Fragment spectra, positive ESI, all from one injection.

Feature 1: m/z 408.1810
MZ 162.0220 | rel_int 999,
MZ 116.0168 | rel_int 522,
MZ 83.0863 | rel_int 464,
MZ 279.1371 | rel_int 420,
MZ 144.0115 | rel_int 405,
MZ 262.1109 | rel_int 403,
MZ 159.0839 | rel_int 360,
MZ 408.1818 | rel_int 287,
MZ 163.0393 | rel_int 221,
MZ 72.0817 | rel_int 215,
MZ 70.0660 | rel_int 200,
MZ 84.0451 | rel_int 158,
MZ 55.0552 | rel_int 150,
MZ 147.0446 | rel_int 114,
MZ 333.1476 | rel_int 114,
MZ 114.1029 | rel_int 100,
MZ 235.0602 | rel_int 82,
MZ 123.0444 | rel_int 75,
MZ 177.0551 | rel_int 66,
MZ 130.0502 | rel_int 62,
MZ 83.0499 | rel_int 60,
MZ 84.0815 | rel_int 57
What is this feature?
Ion C16H30N3O7S+, likely [M+H]+ of C16H29N3O7S; structure open. Class: Carboxylic acids and derivatives. Collision energy 27.5.
Assigned peaks: 408.1818 precursor | 333.1476 C14H25N2O5S+ (loss of C2H5NO2) | 279.1371 C11H23N2O4S+ (loss of C5H7NO3) | 262.1109 C11H20NO4S+ (loss of C5H10N2O3) | 177.0551 C10H9O3+ | 163.0393 C9H7O3+ | 162.0220 C5H8NO3S+ | 159.0839 C8H15OS+ | 147.0446 C9H7O2+ | 144.0115 C5H6NO2S+ | 130.0502 C5H8NO3+ | 123.0444 C7H7O2+ | 116.0168 C4H6NOS+ | 114.1029 C5H12N3+ | 84.0815 C5H10N+ | 84.0451 C4H6NO+ | 83.0863 C6H11+ | 83.0499 C5H7O+ | 72.0817 C4H10N+ | 70.0660 C4H8N+ | 55.0552 C4H7+
Ranked candidates for C16H29N3O7S [M+H]+: CCCC(CCO)SCC(NC(=O)CCC(N)C(=O)O)C(=O)NCC(=O)O, p=0.30 | none of these, p=0.70

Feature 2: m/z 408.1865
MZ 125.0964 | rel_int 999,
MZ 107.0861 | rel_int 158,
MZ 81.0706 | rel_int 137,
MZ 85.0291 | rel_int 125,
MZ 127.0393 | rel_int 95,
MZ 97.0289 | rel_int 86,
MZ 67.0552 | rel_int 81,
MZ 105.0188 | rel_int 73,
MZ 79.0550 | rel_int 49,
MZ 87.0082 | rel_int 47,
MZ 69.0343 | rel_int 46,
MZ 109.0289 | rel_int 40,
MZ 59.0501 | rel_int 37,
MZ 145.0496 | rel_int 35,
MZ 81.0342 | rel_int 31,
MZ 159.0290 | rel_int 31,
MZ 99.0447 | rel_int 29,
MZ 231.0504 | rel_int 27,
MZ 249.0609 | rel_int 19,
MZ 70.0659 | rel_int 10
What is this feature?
Ion C17H30NO10+, likely [M+NH4]+ of C17H26O10; structure open. Collision energy 27.5.
Assigned peaks: 127.0393 C6H7O3+ | 125.0964 C8H13O+ | 109.0289 C6H5O2+ | 107.0861 C8H11+ | 105.0188 C3H5O4+ | 97.0289 C5H5O2+ | 87.0082 C3H3O3+ | 85.0291 C4H5O2+ | 81.0706 C6H9+ | 79.0550 C6H7+ | 69.0343 C4H5O+ | 67.0552 C5H7+

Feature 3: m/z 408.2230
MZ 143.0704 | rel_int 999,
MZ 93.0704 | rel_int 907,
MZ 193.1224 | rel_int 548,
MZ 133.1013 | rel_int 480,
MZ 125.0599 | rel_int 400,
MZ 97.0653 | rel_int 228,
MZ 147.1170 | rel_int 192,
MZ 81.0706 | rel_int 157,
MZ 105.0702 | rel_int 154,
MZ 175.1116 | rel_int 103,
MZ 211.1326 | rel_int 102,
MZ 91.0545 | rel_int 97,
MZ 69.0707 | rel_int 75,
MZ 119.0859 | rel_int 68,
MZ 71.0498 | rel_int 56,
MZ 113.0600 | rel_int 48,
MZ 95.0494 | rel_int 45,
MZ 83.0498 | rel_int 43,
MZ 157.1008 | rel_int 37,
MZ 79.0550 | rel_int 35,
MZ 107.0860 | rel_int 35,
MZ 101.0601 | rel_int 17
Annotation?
Ion C18H34NO9+, likely [M+NH4]+ of C18H30O9; structure open. Collision energy 27.5.
Assigned peaks: 211.1326 C12H19O3+ (loss of C6H15NO6) | 193.1224 C12H17O2+ | 175.1116 C12H15O+ | 147.1170 C11H15+ | 143.0704 C7H11O3+ | 133.1013 C10H13+ | 125.0599 C7H9O2+ | 119.0859 C9H11+ | 113.0600 C6H9O2+ | 105.0702 C8H9+ | 97.0653 C6H9O+ | 95.0494 C6H7O+ | 93.0704 C7H9+ | 91.0545 C7H7+ | 83.0498 C5H7O+ | 81.0706 C6H9+ | 71.0498 C4H7O+ | 69.0707 C5H9+

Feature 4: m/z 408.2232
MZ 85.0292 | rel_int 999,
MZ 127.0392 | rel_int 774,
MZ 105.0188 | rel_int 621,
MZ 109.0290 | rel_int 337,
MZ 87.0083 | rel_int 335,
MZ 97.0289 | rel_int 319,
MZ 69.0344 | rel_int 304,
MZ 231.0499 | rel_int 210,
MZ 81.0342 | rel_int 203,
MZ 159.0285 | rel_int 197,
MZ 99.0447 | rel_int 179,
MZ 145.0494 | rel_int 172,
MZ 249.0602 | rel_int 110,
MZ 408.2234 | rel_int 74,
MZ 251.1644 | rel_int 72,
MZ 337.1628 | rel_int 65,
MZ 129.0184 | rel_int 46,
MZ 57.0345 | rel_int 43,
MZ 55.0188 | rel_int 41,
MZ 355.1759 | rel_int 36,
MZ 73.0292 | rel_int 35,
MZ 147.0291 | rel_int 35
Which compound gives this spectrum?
Ion C18H34NO9+, likely [M+NH4]+ of C18H30O9; structure open. Collision energy 27.5.
Assigned peaks: 408.2234 precursor | 251.1644 C15H23O3+ (loss of C3H11NO6) | 249.0602 C9H13O8+ (loss of C9H21NO) | 159.0285 C6H7O5+ | 145.0494 C6H9O4+ | 129.0184 C5H5O4+ | 127.0392 C6H7O3+ | 109.0290 C6H5O2+ | 105.0188 C3H5O4+ | 99.0447 C5H7O2+ | 97.0289 C5H5O2+ | 87.0083 C3H3O3+ | 85.0292 C4H5O2+ | 81.0342 C5H5O+ | 69.0344 C4H5O+ | 57.0345 C3H5O+ | 55.0188 C3H3O+

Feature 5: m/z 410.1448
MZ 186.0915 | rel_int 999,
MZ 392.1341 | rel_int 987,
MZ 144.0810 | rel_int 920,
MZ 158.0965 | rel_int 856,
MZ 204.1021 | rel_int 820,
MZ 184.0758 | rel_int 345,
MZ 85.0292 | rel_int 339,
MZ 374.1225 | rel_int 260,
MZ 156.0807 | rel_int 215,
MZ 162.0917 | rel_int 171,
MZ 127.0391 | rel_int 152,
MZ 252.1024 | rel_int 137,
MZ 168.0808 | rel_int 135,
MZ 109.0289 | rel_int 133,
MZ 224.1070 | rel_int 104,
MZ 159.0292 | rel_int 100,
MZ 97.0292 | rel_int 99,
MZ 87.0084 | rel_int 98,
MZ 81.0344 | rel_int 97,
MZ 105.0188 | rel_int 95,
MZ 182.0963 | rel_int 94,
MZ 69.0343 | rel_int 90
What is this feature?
Formula only (level 4): ion C19H24NO9+; adduct uncertain. Collision energy 27.5.
Assigned peaks: 392.1341 C19H22NO8+ (loss of H2O) | 252.1024 C16H14NO2+ (loss of C3H10O7) | 224.1070 C15H14NO+ (loss of C4H10O8) | 204.1021 C12H14NO2+ | 186.0915 C12H12NO+ | 184.0758 C12H10NO+ | 182.0963 C13H12N+ | 168.0808 C12H10N+ | 162.0917 C10H12NO+ | 159.0292 C6H7O5+ | 158.0965 C11H12N+ | 156.0807 C11H10N+ | 144.0810 C10H10N+ | 127.0391 C6H7O3+ | 109.0289 C6H5O2+ | 105.0188 C3H5O4+ | 97.0292 C5H5O2+ | 87.0084 C3H3O3+ | 85.0292 C4H5O2+ | 81.0344 C5H5O+ | 69.0343 C4H5O+

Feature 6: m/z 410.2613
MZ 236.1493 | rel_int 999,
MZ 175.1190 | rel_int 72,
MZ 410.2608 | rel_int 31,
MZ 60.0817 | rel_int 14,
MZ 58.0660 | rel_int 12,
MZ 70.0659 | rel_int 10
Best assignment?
Unassigned. Collision energy 27.5.

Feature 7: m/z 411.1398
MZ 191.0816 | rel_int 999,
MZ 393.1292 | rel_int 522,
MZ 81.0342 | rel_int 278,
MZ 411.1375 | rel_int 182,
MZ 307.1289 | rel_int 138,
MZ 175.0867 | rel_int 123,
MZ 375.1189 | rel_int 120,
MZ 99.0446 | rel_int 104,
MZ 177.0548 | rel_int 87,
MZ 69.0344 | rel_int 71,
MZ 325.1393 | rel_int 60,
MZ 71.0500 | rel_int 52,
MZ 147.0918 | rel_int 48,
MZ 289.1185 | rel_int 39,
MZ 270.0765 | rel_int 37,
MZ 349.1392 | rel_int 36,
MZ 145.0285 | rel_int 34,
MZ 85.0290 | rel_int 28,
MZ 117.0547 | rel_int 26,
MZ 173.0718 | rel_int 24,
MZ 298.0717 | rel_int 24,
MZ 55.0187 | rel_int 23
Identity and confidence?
Ion C18H23N2O9+, likely [M+H]+ of C18H22N2O9; structure open. Collision energy 27.5.
Assigned peaks: 411.1375 precursor | 393.1292 C18H21N2O8+ (loss of H2O) | 375.1189 C18H19N2O7+ (loss of 2 H2O) | 325.1393 C15H21N2O6+ (loss of C3H2O3) | 307.1289 C15H19N2O5+ (loss of C3H4O4) | 191.0816 C10H11N2O2+ | 177.0548 C10H9O3+ | 175.0867 C10H11N2O+ | 147.0918 C9H11N2+ | 99.0446 C5H7O2+ | 81.0342 C5H5O+ | 71.0500 C4H7O+ | 69.0344 C4H5O+
Ranked candidates for C18H22N2O9 [M+H]+: Cc1cc2[nH]c(=O)c(=O)n(CC(O)C(O)C(O)COC(=O)CC(=O)O)c2cc1C (in silico), p=0.19 | none of these, p=0.81

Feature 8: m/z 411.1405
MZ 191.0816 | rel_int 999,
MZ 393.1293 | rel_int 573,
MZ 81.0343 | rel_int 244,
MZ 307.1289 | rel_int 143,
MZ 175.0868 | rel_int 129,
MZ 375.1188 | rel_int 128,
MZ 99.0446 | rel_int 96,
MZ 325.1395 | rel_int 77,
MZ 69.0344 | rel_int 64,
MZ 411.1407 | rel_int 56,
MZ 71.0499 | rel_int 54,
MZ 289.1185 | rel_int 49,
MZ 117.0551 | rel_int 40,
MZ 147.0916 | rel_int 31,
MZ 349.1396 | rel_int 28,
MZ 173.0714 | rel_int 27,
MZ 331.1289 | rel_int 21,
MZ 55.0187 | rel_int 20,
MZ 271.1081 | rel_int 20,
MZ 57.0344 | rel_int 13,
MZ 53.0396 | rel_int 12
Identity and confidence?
Ion C18H23N2O9+, likely [M+H]+ of C18H22N2O9; structure open. Class: Diazanaphthalenes. Collision energy 27.5.
Assigned peaks: 411.1407 precursor | 393.1293 C18H21N2O8+ (loss of H2O) | 375.1188 C18H19N2O7+ (loss of 2 H2O) | 325.1395 C15H21N2O6+ (loss of C3H2O3) | 307.1289 C15H19N2O5+ (loss of C3H4O4) | 289.1185 C15H17N2O4+ (loss of C3H6O5) | 191.0816 C10H11N2O2+ | 175.0868 C10H11N2O+ | 117.0551 C5H9O3+ | 99.0446 C5H7O2+ | 81.0343 C5H5O+ | 71.0499 C4H7O+ | 69.0344 C4H5O+
Ranked candidates for C18H22N2O9 [M+H]+: Cc1cc2[nH]c(=O)c(=O)n(CC(O)C(O)C(O)COC(=O)CC(=O)O)c2cc1C (in silico), p=0.19 | none of these, p=0.81

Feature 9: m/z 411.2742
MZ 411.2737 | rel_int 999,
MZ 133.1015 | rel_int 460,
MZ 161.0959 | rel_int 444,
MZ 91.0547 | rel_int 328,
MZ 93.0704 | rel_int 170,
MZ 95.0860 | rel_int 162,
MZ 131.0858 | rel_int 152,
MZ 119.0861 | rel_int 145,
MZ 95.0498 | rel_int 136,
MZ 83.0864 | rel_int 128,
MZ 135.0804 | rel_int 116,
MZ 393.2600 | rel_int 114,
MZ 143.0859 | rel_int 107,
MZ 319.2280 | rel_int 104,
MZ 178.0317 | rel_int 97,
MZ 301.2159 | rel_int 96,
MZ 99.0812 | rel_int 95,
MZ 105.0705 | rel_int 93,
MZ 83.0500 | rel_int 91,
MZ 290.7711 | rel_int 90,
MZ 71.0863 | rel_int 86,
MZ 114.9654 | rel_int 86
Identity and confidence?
The ion is C23H39O6+. Collision energy 27.5.
Assigned peaks: 411.2737 precursor | 319.2280 C20H31O3+ (loss of C3H8O3) | 301.2159 C20H29O2+ (loss of C3H10O4) | 161.0959 C11H13O+ | 143.0859 C11H11+ | 135.0804 C9H11O+ | 133.1015 C10H13+ | 131.0858 C10H11+ | 119.0861 C9H11+ | 105.0705 C8H9+ | 99.0812 C6H11O+ | 95.0860 C7H11+ | 95.0498 C6H7O+ | 93.0704 C7H9+ | 91.0547 C7H7+ | 83.0864 C6H11+ | 83.0500 C5H7O+ | 71.0863 C5H11+

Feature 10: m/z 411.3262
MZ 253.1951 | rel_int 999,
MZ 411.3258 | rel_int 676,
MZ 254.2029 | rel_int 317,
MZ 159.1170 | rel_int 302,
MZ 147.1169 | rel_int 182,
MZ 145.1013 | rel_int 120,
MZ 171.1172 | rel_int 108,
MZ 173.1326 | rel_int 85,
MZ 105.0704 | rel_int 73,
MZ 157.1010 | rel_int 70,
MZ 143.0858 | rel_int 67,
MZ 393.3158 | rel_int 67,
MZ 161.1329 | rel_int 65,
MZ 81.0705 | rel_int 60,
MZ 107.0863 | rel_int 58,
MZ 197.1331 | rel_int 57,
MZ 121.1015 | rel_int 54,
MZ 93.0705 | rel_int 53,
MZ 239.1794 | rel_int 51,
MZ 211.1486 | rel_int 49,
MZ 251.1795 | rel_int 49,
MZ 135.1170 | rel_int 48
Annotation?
The ion is C28H43O2+. Class: Steroids and steroid derivatives. Collision energy 27.5.
Assigned peaks: 411.3258 precursor | 393.3158 C28H41O+ (loss of H2O) | 254.2029 C19H26+• | 253.1951 C19H25+ (loss of C9H18O2) | 251.1795 C19H23+ (loss of C9H20O2) | 239.1794 C18H23+ (loss of C10H20O2) | 211.1486 C16H19+ | 197.1331 C15H17+ | 173.1326 C13H17+ | 171.1172 C13H15+ | 161.1329 C12H17+ | 159.1170 C12H15+ | 157.1010 C12H13+ | 147.1169 C11H15+ | 145.1013 C11H13+ | 143.0858 C11H11+ | 135.1170 C10H15+ | 121.1015 C9H13+ | 107.0863 C8H11+ | 105.0704 C8H9+ | 93.0705 C7H9+ | 81.0705 C6H9+

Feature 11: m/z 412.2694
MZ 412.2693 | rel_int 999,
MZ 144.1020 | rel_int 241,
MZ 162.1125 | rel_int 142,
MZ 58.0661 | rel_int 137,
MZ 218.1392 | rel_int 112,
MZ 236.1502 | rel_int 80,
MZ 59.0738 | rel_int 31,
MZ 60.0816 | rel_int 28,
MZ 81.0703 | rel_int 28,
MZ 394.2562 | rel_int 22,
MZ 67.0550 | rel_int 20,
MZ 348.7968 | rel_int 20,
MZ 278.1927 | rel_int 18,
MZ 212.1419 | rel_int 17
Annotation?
lyso-DGTS or lyso-DGTA betaine lipid; LDGTS 12:3; C22H37NO6; [M+H]+. The chain is known only by its carbons and double bonds. Collision energy 27.5.
Assigned peaks: 412.2693 precursor | 236.1502 C10H22NO5+ (loss of C12H16O) | 218.1392 C10H20NO4+ (loss of C12H18O2) | 162.1125 C7H16NO3+ | 144.1020 C7H14NO2+ | 81.0703 C6H9+ | 67.0550 C5H7+ | 58.0661 C3H8N+

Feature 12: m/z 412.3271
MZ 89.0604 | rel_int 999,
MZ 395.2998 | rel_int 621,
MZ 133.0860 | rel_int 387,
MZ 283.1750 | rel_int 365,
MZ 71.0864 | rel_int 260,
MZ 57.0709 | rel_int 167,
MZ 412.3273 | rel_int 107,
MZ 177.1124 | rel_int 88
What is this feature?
Ion C20H46NO7+, likely [M+NH4]+ of C20H42O7; structure open. Class: Organooxygen compounds. Collision energy 27.5.
Assigned peaks: 412.3273 precursor | 395.2998 C20H43O7+ (loss of NH3) | 283.1750 C12H27O7+ (loss of C8H19N) | 177.1124 C8H17O4+ | 133.0860 C6H13O3+ | 89.0604 C4H9O2+ | 71.0864 C5H11+ | 57.0709 C4H9+
Ranked candidates for C20H42O7 [M+NH4]+: CCCCCCCCOCCOCCOCCOCCOCCOCCO, p=0.47 | CCCCC(CC)COCCOCCOCCOCCOCCOCCO, p=0.04 | none of these, p=0.49

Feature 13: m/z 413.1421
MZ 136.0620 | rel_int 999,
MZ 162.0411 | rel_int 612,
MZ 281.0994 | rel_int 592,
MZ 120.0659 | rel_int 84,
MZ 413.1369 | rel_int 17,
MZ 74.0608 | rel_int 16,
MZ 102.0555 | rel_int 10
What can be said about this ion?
[M+H]+, C15H20N6O8, CC(O)C(NC(=O)Nc1ncnc2c1ncn2C1OC(CO)C(O)C1O)C(=O)O, N6-Threonylcarbamoyladenosine [level 2]. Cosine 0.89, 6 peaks. Collision energy 27.5.
Assigned peaks: 281.0994 C10H13N6O4+ from *n1cnc2c(NC(=O)NC(C(=O)O)C(C)O)ncnc21 | 162.0411 C6H4N5O+ | 136.0620 C5H6N5+ protonated adenine | 120.0659 C4H10NO3+ from *NC(C(=O)O)C(C)O | 102.0555 C4H8NO2+ | 74.0608 C3H8NO+

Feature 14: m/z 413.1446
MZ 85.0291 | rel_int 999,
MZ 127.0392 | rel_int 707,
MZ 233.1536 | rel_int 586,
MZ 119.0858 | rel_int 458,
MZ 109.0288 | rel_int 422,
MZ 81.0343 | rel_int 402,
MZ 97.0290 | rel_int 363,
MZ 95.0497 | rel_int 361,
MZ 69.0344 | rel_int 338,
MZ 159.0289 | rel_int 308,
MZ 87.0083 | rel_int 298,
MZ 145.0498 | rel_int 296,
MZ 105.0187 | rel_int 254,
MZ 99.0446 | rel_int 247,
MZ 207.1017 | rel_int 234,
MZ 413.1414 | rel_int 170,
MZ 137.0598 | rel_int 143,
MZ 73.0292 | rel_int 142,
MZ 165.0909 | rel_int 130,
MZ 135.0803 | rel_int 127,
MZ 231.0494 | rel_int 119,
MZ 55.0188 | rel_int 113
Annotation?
Ion C19H25O10+, likely [M+H]+ of C19H24O10; structure open. Collision energy 27.5.
Assigned peaks: 413.1414 precursor | 233.1536 C15H21O2+ (loss of C4H4O8) | 207.1017 C12H15O3+ | 165.0909 C10H13O2+ | 159.0289 C6H7O5+ | 145.0498 C6H9O4+ | 137.0598 C8H9O2+ | 135.0803 C9H11O+ | 127.0392 C6H7O3+ | 119.0858 C9H11+ | 109.0288 C6H5O2+ | 105.0187 C3H5O4+ | 99.0446 C5H7O2+ | 97.0290 C5H5O2+ | 95.0497 C6H7O+ | 87.0083 C3H3O3+ | 85.0291 C4H5O2+ | 81.0343 C5H5O+ | 73.0292 C3H5O2+ | 69.0344 C4H5O+ | 55.0188 C3H3O+
Ranked candidates for C19H24O10 [M+H]+: C=CCc1ccc(OC2OC(COC(=O)CC(=O)O)C(O)C(O)C2O)c(OC)c1, p=0.19 | none of these, p=0.81

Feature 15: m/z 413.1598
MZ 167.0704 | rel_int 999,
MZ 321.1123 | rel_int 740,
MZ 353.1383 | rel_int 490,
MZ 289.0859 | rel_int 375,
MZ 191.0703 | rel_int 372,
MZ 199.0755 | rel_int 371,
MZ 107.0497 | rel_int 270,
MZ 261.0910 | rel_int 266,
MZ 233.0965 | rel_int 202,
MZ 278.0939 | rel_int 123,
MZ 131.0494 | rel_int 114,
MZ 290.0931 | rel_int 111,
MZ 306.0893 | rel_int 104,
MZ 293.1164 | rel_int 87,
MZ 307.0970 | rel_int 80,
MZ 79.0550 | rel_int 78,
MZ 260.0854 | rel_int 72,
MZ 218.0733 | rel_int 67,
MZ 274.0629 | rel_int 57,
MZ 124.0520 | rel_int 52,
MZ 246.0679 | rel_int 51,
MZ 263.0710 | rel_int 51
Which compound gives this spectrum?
The ion is C23H25O7+. Collision energy 27.5.
Assigned peaks: 353.1383 C21H21O5+ (loss of C2H4O2) | 321.1123 C20H17O4+ (loss of C3H8O3) | 307.0970 C19H15O4+ (loss of C4H10O3) | 306.0893 C19H14O4+• | 278.0939 C18H14O3+• | 263.0710 C17H11O3+ (loss of C6H14O4) | 261.0910 C18H13O2+ (loss of C5H12O5) | 233.0965 C17H13O+ (loss of C6H12O6) | 199.0755 C13H11O2+ | 191.0703 C11H11O3+ | 167.0704 C9H11O3+ | 131.0494 C9H7O+ | 107.0497 C7H7O+ | 79.0550 C6H7+

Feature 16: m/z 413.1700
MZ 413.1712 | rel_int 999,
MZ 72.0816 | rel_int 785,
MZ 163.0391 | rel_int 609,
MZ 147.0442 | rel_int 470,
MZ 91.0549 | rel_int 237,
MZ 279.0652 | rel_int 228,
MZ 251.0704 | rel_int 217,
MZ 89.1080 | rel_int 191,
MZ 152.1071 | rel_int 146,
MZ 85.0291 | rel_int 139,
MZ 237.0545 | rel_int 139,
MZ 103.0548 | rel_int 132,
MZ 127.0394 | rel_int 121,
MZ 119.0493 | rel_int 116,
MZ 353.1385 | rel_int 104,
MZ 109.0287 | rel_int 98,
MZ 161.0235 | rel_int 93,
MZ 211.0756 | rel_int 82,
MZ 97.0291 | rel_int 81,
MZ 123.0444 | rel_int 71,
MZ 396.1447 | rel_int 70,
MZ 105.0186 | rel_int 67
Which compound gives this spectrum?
Ion C22H25N2O6+, likely [M+H]+ of C22H24N2O6; structure open. Collision energy 27.5.
Assigned peaks: 413.1712 precursor | 396.1447 C22H22NO6+ (loss of NH3) | 353.1385 C21H21O5+ (loss of CH4N2O) | 279.0652 C17H11O4+ (loss of C5H14N2O2) | 251.0704 C16H11O3+ (loss of C6H14N2O3) | 237.0545 C15H9O3+ (loss of C7H16N2O3) | 211.0756 C14H11O2+ | 163.0391 C9H7O3+ | 161.0235 C9H5O3+ | 152.1071 C9H14NO+ | 147.0442 C9H7O2+ | 127.0394 C6H7O3+ | 123.0444 C7H7O2+ | 119.0493 C8H7O+ | 109.0287 C6H5O2+ | 105.0186 C3H5O4+ | 103.0548 C8H7+ | 97.0291 C5H5O2+ | 91.0549 C7H7+ | 89.1080 C4H13N2+ | 85.0291 C4H5O2+ | 72.0816 C4H10N+

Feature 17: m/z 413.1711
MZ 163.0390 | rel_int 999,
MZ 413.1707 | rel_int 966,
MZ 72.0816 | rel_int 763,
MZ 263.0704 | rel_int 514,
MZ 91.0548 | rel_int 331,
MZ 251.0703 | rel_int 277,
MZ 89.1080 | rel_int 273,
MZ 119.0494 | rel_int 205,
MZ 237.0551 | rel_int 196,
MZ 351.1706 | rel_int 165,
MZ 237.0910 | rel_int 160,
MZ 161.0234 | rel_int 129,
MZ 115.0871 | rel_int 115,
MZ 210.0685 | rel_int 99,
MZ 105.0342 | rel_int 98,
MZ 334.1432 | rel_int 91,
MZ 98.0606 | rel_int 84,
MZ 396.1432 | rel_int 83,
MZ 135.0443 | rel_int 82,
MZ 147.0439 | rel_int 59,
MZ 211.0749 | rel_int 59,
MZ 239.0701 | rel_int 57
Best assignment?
Ion C22H25N2O6+, likely [M+H]+ of C22H24N2O6; structure open. Collision energy 27.5.
Assigned peaks: 413.1707 precursor | 351.1706 C21H23N2O3+ (loss of CH2O3) | 334.1432 C21H20NO3+ (loss of CH5NO3) | 263.0704 C17H11O3+ (loss of C5H14N2O3) | 251.0703 C16H11O3+ (loss of C6H14N2O3) | 239.0701 C15H11O3+ (loss of C7H14N2O3) | 237.0910 C16H13O2+ (loss of C6H12N2O4) | 237.0551 C15H9O3+ (loss of C7H16N2O3) | 211.0749 C14H11O2+ | 163.0390 C9H7O3+ | 161.0234 C9H5O3+ | 147.0439 C9H7O2+ | 135.0443 C8H7O2+ | 119.0494 C8H7O+ | 115.0871 C5H11N2O+ | 105.0342 C7H5O+ | 98.0606 C5H8NO+ | 91.0548 C7H7+ | 89.1080 C4H13N2+ | 72.0816 C4H10N+

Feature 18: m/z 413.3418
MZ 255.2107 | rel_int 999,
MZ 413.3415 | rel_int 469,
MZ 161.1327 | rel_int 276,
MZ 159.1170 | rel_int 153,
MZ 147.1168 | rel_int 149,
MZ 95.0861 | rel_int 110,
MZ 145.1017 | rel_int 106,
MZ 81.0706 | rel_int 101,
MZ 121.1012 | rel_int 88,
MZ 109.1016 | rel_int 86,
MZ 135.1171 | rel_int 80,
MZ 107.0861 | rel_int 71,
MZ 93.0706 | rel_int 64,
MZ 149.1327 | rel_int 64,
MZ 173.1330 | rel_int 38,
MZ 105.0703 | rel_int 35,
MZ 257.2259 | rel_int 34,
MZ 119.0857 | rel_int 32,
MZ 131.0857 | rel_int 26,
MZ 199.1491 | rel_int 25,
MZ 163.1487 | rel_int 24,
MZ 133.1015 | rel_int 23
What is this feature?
The ion is C28H45O2+. Collision energy 27.5.
Assigned peaks: 413.3415 precursor | 255.2107 C19H27+ (loss of C9H18O2) | 161.1327 C12H17+ | 159.1170 C12H15+ | 149.1327 C11H17+ | 147.1168 C11H15+ | 145.1017 C11H13+ | 135.1171 C10H15+ | 121.1012 C9H13+ | 109.1016 C8H13+ | 107.0861 C8H11+ | 95.0861 C7H11+ | 93.0706 C7H9+ | 81.0706 C6H9+

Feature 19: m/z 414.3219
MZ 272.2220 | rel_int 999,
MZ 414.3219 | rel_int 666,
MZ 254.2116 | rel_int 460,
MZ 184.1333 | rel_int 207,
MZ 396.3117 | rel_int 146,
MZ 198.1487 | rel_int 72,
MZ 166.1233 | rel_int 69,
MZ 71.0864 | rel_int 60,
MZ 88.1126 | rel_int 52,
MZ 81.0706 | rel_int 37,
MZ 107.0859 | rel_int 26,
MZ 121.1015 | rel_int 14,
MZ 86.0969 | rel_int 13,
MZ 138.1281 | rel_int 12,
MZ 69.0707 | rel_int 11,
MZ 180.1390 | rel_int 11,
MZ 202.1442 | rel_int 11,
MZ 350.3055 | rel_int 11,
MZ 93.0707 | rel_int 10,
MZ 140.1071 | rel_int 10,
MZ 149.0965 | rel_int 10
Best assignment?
Best formula C23H43NO5 as [M+H]+; not identified further. Collision energy 27.5.
Assigned peaks: 414.3219 precursor | 396.3117 C23H42NO4+ (loss of H2O) | 272.2220 C15H30NO3+ (loss of C8H14O2) | 254.2116 C15H28NO2+ (loss of C8H16O3) | 198.1487 C11H20NO2+ | 184.1333 C10H18NO2+ | 166.1233 C10H16NO+ | 88.1126 C5H14N+ | 71.0864 C5H11+

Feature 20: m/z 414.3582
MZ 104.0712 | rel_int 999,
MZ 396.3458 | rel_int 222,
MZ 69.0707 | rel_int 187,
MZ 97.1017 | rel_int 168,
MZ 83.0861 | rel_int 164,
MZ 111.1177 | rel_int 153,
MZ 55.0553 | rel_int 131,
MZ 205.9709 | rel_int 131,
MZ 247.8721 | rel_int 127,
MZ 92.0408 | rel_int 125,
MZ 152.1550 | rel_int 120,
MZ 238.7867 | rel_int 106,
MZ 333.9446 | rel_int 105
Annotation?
The ion is C24H48NO4+. Collision energy 27.5.
Assigned peaks: 111.1177 C8H15+ | 104.0712 C4H10NO2+ | 97.1017 C7H13+ | 83.0861 C6H11+ | 69.0707 C5H9+ | 55.0553 C4H7+

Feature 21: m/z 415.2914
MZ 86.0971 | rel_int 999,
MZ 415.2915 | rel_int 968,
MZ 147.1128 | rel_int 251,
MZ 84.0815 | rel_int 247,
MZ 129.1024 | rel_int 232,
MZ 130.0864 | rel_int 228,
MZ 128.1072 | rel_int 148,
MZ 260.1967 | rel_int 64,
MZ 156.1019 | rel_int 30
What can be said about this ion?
Ion C20H39N4O5+, likely [M+H]+ of C20H38N4O5; structure open. Class: Polypeptides. Collision energy 27.5.
Assigned peaks: 415.2915 precursor | 260.1967 C12H26N3O3+ (loss of C8H13NO2) | 147.1128 C6H15N2O2+ | 130.0864 C6H12NO2+ | 129.1024 C6H13N2O+ | 128.1072 C7H14NO+ | 86.0971 C5H12N+ | 84.0815 C5H10N+
Ranked candidates for C20H38N4O5 [M+H]+: CCC(C)C(NC(C)=O)C(=O)NC(CC(C)C)C(=O)NC(CCCCN)C(=O)O (in silico), p=0.08 | CCC(C)C(NC(=O)C(CC(C)C)NC(C)=O)C(=O)NC(CCCCN)C(=O)O (in silico), p=0.04 | CC(=O)NC(CC(C)C)C(=O)NC(CC(C)C)C(=O)NC(CCCCN)C(=O)O (in silico), p=0.03 | none of these, p=0.85

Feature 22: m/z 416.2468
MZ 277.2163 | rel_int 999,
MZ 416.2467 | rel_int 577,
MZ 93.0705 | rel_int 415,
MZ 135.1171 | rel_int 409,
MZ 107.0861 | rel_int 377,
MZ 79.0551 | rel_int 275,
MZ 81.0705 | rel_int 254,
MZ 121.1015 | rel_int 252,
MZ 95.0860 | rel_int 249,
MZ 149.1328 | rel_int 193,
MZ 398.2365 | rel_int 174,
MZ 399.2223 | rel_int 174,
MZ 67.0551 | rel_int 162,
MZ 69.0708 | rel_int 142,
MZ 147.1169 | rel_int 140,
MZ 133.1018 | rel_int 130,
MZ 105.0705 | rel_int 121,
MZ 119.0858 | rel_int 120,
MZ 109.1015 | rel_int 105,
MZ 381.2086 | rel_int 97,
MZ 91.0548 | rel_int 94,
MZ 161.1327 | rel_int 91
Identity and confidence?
Ion C21H38NO5S+, likely [M+H]+ of C21H37NO5S; structure open. Collision energy 27.5.
Assigned peaks: 416.2467 precursor | 398.2365 C21H36NO4S+ (loss of H2O) | 277.2163 C18H29O2+ (loss of C3H9NO3S) | 161.1327 C12H17+ | 149.1328 C11H17+ | 147.1169 C11H15+ | 135.1171 C10H15+ | 133.1018 C10H13+ | 121.1015 C9H13+ | 119.0858 C9H11+ | 109.1015 C8H13+ | 107.0861 C8H11+ | 105.0705 C8H9+ | 95.0860 C7H11+ | 93.0705 C7H9+ | 91.0548 C7H7+ | 81.0705 C6H9+ | 79.0551 C6H7+ | 69.0708 C5H9+ | 67.0551 C5H7+

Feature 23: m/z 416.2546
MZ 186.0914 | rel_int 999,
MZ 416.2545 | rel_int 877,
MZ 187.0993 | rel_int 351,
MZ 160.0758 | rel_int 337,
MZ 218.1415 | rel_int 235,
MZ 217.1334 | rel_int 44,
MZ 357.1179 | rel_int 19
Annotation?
Ion C23H34N3O4+, likely [M+H]+ of C23H33N3O4; structure open. Collision energy 27.5.
Assigned peaks: 416.2545 precursor | 218.1415 C13H18N2O+• | 217.1334 C13H17N2O+ (loss of C10H17NO3) | 187.0993 C12H13NO+• | 186.0914 C12H12NO+ | 160.0758 C10H10NO+
Ranked candidates for C23H30N2O4 [M+NH4]+: Mitragynine, CCC1CN2CCc3c([nH]c4cccc(OC)c34)C2CC1C(=COC)C(=O)OC, p=0.18 | none of these, p=0.82

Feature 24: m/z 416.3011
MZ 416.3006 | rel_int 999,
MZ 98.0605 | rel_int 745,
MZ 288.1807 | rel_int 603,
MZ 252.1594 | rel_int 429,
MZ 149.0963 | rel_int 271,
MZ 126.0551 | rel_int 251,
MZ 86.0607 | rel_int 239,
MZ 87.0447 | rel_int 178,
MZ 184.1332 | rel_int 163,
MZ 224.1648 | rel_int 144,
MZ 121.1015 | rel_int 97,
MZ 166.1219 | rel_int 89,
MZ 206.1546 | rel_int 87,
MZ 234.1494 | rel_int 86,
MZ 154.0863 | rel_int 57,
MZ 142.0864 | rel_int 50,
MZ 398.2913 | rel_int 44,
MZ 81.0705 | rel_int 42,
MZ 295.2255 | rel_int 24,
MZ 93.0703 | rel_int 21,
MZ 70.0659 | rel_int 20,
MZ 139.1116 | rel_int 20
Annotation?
Formula C22H41NO6 ([M+H]+), rings plus double bonds: 3. No structure assigned. Collision energy 27.5.
Assigned peaks: 416.3006 precursor | 398.2913 C22H40NO5+ (loss of H2O) | 288.1807 C14H26NO5+ (loss of C8H16O) | 224.1648 C13H22NO2+ (loss of C9H20O4) | 206.1546 C13H20NO+ | 184.1332 C10H18NO2+ | 154.0863 C8H12NO2+ | 149.0963 C10H13O+ | 142.0864 C7H12NO2+ | 126.0551 C6H8NO2+ | 121.1015 C9H13+ | 98.0605 C5H8NO+ | 87.0447 C4H7O2+ | 86.0607 C4H8NO+ | 81.0705 C6H9+

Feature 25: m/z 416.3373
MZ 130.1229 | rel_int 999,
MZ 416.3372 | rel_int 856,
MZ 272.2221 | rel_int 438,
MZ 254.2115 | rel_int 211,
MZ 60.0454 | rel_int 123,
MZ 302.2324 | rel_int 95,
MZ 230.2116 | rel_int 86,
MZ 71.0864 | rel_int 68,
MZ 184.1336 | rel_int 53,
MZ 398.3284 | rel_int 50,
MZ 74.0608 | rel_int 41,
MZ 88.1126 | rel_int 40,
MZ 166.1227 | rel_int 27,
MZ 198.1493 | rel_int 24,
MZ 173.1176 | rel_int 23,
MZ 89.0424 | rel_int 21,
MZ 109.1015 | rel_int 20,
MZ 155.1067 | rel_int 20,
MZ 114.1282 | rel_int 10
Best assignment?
Level 4: C23H45NO5 | [M+H]+. Collision energy 27.5.
Assigned peaks: 416.3372 precursor | 398.3284 C23H44NO4+ (loss of H2O) | 302.2324 C16H32NO4+ (loss of C7H14O) | 272.2221 C15H30NO3+ (loss of C8H16O2) | 254.2115 C15H28NO2+ (loss of C8H18O3) | 230.2116 C13H28NO2+ (loss of C10H18O3) | 184.1336 C10H18NO2+ | 130.1229 C7H16NO+ | 88.1126 C5H14N+ | 74.0608 C3H8NO+ | 71.0864 C5H11+ | 60.0454 C2H6NO+

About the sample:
Organism listed for the study: Selaginella moellendorffii
Acquired on: Q Exactive
Data set: Reference metabolome of Selaginella moellendorffii, several tissues, redundant spectra removed
